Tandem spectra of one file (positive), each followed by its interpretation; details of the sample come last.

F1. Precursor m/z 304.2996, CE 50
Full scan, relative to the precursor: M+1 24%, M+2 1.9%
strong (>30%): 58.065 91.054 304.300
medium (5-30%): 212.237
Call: Benzododecinium, CCCCCCCCCCCC[N+](C)(C)Cc1ccccc1 or a close isomer (C21H38N, [M]+). Likely class: Benzene and substituted derivatives. (p = 0.97). tR 18.0 min.
Candidates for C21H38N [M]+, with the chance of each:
  97% Benzododecinium, CCCCCCCCCCCC[N+](C)(C)Cc1ccccc1
  3% not listed

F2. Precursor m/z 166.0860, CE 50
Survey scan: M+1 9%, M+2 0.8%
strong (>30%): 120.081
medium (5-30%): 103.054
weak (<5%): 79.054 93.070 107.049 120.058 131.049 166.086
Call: Level 2: Phenylalanine | C9H11NO2 | [M+H]+ | NC(Cc1ccccc1)C(=O)O. Compound class: Organic acids and derivatives > Carboxylic acids and derivatives. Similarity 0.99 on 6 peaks. tR 18.0 min.

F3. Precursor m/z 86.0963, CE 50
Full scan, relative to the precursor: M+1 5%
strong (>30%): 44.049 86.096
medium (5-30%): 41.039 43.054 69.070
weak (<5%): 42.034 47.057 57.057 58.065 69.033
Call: Composition C5H12N+; not identified further. Possibly formed in the source. (p = 1.00). tR 18.0 min.

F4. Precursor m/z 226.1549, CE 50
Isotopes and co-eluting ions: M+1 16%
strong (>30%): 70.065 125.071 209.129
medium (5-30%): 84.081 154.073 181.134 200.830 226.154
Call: Likely formula C11H19N3O2 ([M+H]+, ion C11H20N3O2+). Likely class: Carboxylic acids and derivatives. (p = 0.82). tR 18.0 min.
Candidates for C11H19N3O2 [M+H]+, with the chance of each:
  30% NCCCCC1NC(=O)C2CCCN2C1=O
  70% not listed

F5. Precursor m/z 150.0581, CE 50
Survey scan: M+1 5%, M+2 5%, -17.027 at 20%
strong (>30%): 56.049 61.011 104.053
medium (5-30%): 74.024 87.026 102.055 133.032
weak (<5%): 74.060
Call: [M+H]+, C5H11NO2S, CSCCC(N)C(=O)O, Methionine [level 2]. Belongs to Carboxylic acids and derivatives. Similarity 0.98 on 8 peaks. tR 18.0 min.

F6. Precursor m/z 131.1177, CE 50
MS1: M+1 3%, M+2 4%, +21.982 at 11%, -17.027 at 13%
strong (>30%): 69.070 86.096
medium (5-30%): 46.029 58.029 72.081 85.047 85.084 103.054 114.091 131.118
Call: Likely formula C6H14N2O ([M+H]+, ion C6H15N2O+). Likely class: Carboxylic acids and derivatives. (p = 0.97). tR 18.0 min.
Candidates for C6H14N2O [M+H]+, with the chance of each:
  45% N-(5-aminopentyl)formamide, NCCCCCNC=O
  55% not listed

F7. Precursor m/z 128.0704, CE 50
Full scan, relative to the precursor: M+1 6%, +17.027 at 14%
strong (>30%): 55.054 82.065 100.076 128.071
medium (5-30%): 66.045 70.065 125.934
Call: Composition C6H10NO2+; not identified further. (p = 1.00). tR 18.0 min.

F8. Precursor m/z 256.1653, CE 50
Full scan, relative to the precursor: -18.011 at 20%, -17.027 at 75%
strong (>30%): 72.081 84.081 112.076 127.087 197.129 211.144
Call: Composition C12H22N3O3+; not identified further. Likely class: Carboxylic acids and derivatives. (p = 0.99). tR 18.0 min.

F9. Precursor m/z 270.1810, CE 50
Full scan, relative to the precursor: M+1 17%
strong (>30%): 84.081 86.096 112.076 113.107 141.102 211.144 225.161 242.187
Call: Composition C13H24N3O3+; not identified further. Likely class: Carboxylic acids and derivatives. (p = 0.94). tR 18.0 min.

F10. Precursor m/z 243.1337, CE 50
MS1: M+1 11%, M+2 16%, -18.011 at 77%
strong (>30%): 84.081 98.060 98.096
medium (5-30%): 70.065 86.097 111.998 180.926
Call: Composition C11H19N2O4+; not identified further. (p = 0.99). tR 18.0 min.

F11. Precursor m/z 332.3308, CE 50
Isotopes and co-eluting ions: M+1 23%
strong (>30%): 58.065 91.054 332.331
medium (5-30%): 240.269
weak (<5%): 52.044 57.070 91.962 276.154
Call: Composition C23H42N+; not identified further. Likely class: Benzene and substituted derivatives. (p = 1.00). tR 18.0 min.

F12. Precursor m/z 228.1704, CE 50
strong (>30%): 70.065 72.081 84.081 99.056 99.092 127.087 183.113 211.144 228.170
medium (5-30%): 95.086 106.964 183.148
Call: Composition C11H22N3O2+; not identified further. (p = 0.97). tR 18.0 min.

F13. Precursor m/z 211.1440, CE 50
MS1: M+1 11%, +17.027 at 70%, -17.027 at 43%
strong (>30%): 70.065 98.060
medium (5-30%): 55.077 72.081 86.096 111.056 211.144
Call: Composition C11H19N2O2+; not identified further. Likely class: Carboxylic acids and derivatives. (p = 1.00). tR 18.0 min.

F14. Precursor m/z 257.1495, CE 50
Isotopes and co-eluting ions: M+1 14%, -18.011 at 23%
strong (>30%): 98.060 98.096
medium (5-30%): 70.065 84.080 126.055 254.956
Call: Likely formula C12H20N2O4 ([M+H]+, ion C12H21N2O4+). Likely class: Carboxylic acids and derivatives. (p = 0.76). tR 18.0 min.
Candidates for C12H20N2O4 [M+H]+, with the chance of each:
  10% CCC(C)C(NC(=O)CN1CCCC1=O)C(=O)O
  6% CC(C)CC(NC(=O)C1CCCN1C=O)C(=O)O (in silico)
  5% CCC(C)C(NC(=O)C1CCCN1C=O)C(=O)O (in silico)
  3% CC(C)CC(NC(=O)CN1CCCC1=O)C(=O)O
  76% not listed

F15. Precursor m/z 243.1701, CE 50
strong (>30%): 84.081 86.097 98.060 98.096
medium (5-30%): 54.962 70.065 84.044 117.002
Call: Composition C12H23N2O3+; not identified further. (p = 0.96). tR 18.0 min.

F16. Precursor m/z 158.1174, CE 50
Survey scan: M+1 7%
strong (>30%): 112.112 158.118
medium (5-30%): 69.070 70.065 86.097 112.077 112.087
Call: Likely formula C8H15NO2 ([M+H]+, ion C8H16NO2+). Likely class: Carboxylic acids and derivatives. (p = 0.82). tR 18.0 min.
Candidates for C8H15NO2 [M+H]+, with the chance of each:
  18% 2-(ethenylamino)-4-methylpentanoic acid, C=CNC(CC(C)C)C(=O)O
  9% 2-methyl-4-(2-methylpropyl)-1,3-oxazolidin-5-one, CC(C)CC1NC(C)OC1=O
  6% 2-(pentylideneamino)propanoic acid, CCCCC=NC(C)C(=O)O
  5% C=CNC(C(=O)O)C(C)CC (in silico)
  62% not listed

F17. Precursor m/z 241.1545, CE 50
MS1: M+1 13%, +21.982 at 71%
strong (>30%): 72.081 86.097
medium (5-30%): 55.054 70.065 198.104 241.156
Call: Composition C12H21N2O3+; not identified further. (p = 0.99). tR 18.0 min.

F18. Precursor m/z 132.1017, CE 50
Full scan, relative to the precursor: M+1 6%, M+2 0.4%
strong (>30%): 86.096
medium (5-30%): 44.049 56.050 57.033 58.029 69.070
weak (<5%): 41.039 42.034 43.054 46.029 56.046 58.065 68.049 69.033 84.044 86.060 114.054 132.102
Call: Formula C6H13NO2, ion [M+H]+. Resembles Leucine (CC(C)CC(N)C(=O)O) but not peak for peak; possibly an isomer. The spectrum does not separate it from Norleucine (CCCCC(N)C(=O)O). (Carboxylic acids and derivatives). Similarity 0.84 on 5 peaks. tR 18.0 min.

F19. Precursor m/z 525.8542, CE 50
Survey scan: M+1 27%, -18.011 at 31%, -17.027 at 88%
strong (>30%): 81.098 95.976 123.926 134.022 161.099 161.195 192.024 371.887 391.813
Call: No confident match or formula. tR 18.0 min.

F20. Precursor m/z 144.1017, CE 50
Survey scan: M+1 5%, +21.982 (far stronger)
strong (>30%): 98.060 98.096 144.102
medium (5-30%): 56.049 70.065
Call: Composition C7H14NO2+; not identified further. Likely class: Carboxylic acids and derivatives. (p = 1.00). tR 18.0 min.

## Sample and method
Acquired on: Thermo Orbitrap Exploris 240
This injection: run type: blank; material: Bacterial cells
Dataset: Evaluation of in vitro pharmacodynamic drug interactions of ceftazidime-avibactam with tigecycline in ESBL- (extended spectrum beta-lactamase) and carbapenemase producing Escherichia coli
